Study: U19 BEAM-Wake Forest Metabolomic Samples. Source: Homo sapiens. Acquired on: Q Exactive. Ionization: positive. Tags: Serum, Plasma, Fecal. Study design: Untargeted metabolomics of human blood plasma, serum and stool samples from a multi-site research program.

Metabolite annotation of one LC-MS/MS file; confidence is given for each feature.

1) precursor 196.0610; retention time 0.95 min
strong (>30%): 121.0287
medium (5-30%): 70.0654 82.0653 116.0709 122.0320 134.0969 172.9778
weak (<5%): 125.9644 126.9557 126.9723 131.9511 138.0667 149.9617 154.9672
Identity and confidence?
Composition C9H10NO4+; not identified further. Likely class: Carboxylic acids and derivatives. Estimated probability 1.00.

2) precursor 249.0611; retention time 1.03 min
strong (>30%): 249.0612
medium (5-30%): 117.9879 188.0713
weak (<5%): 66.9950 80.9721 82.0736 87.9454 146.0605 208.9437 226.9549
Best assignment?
No confident match or formula.

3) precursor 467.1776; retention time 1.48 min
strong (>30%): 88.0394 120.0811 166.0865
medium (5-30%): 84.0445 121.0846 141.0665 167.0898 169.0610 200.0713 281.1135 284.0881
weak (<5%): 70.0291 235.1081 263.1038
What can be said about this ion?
Fragments: 284.0881 C11H14N3O6+, 281.1135 C13H17N2O5+, 169.0610 C7H9N2O3+, 166.0865 C9H12NO2+, 120.0811 C8H10N+, 88.0394 C3H6NO2+. Likely formula C20H26N4O9 ([M+H]+, ion C20H27N4O9+). Estimated probability 0.98.
Candidates for C20H26N4O9 [M+H]+, with the chance of each: 0.20 NC(CCC(=O)O)C(=O)NCC(=O)NC(CC(=O)O)C(=O)NC(Cc1ccccc1)C(=O)O (in silico); 0.80 other
